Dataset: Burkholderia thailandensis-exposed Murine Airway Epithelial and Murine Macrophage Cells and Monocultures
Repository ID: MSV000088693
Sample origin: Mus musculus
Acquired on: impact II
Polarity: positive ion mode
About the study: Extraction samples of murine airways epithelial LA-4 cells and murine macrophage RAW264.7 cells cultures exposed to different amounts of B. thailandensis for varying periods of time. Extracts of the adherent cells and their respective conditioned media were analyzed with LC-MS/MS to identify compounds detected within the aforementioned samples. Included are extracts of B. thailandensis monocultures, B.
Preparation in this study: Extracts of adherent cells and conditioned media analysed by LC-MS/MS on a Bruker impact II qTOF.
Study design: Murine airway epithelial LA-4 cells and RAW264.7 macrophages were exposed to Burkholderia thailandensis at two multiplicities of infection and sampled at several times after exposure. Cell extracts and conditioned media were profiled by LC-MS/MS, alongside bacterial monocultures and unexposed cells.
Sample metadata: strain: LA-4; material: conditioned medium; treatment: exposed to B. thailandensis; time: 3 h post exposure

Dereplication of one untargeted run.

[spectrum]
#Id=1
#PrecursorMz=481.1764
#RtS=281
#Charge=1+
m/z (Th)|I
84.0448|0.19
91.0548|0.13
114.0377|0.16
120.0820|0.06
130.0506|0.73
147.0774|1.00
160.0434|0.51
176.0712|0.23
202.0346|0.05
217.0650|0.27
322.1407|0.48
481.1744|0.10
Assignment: Likely formula C21H28N4O7S ([M+H]+, ion C21H29N4O7S+). Class: Carboxylic acids and derivatives. Confidence 0.93.
Peak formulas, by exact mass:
  481.1744 = C21H29N4O7S+ precursor
  217.0650 = C8H13N2O3S+
  176.0712 = C10H10NO2+
  160.0434 = C6H10NO2S+
  147.0774 = C5H11N2O3+
  130.0506 = C5H8NO3+
  120.0820 = C8H10N+
  114.0377 = C5H8NS+
  91.0548 = C7H7+
  84.0448 = C4H6NO+
Chance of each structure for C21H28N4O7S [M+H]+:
  CC1(C)SC(C(NC(=O)Cc2ccccc2)C(=O)NC(CCC(N)=O)C(=O)O)NC1C(=O)O (in silico) 19%
  not listed 81%

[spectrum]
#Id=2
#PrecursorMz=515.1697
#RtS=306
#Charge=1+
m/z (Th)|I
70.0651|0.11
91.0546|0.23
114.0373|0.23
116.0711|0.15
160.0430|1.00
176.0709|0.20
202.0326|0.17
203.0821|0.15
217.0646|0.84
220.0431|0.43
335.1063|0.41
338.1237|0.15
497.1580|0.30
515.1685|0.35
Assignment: Level 4: C20H29F3N2O8S | [M+H]+.
Peak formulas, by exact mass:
  515.1685 = C20H30F3N2O8S+ precursor
  497.1580 = C20H28F3N2O7S+ (H2O lost)
  335.1063 = C14H18F3N2O2S+
  203.0821 = C11H11N2O2+
  176.0709 = C10H10NO2+
  116.0711 = C5H10NO2+
  91.0546 = C7H7+
  70.0651 = C4H8N+

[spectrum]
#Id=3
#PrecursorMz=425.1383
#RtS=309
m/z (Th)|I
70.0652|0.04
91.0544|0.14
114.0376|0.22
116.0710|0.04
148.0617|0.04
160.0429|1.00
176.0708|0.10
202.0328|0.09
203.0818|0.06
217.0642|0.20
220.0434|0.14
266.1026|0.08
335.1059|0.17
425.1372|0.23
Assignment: Unassigned.

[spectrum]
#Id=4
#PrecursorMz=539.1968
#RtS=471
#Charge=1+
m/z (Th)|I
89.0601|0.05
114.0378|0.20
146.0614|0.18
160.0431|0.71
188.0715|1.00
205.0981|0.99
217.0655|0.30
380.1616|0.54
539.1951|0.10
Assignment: Likely formula C27H30N4O6S ([M+H]+, ion C27H31N4O6S+). Class: Carboxylic acids and derivatives. Confidence 0.97.
Peak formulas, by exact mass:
  539.1951 = C27H31N4O6S+ precursor
  380.1616 = C21H22N3O4+
  205.0981 = C11H13N2O2+
  188.0715 = C11H10NO2+
  160.0431 = C6H10NO2S+
  146.0614 = C9H8NO+
  114.0378 = C5H8NS+
Chance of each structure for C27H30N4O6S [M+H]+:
  CC1(C)SC(C(NC(=O)Cc2ccccc2)C(=O)NC(Cc2c[nH]c3ccccc23)C(=O)O)NC1C(=O)O (in silico) 22%
  not listed 78%

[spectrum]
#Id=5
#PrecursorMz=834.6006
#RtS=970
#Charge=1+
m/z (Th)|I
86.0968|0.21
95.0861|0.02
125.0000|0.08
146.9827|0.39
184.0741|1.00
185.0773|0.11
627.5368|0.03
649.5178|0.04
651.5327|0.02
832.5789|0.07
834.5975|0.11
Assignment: [M+H]+ of PC 40:6, C48H84NO8P. Confidence 0.95.
Peak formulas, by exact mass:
  834.5975 = C48H85NO8P+ precursor
  649.5178 = C36H74O7P+
  184.0741 = C5H15NO4P+
  125.0000 = C2H6O4P+
  86.0968 = C5H12N+

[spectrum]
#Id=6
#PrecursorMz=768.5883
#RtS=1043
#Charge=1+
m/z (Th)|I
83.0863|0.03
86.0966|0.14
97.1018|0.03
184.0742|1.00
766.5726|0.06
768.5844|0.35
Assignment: ether phosphatidylcholine; PC O-36:4; C44H82NO7P; [M+H]+.
Peak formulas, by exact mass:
  184.0742 = C5H15NO4P+
  86.0966 = C5H12N+

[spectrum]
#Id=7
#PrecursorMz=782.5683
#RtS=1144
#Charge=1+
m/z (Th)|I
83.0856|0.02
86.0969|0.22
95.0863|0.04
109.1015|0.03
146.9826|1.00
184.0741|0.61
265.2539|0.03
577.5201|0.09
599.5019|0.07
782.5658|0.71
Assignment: Tentative: PC 34:1 (C42H82NO8P, [M+Na]+). (phosphatidylcholine).
Peak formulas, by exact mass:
  782.5658 = C42H82NNaO8P+ precursor
  265.2539 = C18H33O+
  146.9826 = C2H5NaO4P+
  109.1015 = C8H13+
  95.0863 = C7H11+
  86.0969 = C5H12N+
  83.0856 = C6H11+

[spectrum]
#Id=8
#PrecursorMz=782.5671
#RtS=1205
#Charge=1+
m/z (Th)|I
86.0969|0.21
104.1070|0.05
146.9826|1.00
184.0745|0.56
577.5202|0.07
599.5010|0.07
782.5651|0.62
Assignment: [M+Na]+ of C42H82NO8P. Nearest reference: PC 34:1; the fit is partial. Only the total of carbons and double bonds is known. Belongs to phosphatidylcholine.
Peak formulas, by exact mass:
  782.5651 = C42H82NNaO8P+ precursor
  146.9826 = C2H5NaO4P+
  86.0969 = C5H12N+

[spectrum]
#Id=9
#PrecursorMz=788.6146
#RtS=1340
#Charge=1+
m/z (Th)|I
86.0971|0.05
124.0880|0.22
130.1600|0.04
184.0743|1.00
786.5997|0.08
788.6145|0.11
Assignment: [M+H]+ of PC 36:1, C44H86NO8P (rule-based lipid annotation). Only the total of carbons and double bonds is known.
Peak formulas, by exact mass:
  788.6145 = C44H87NO8P+ precursor
  184.0743 = C5H15NO4P+
  86.0971 = C5H12N+
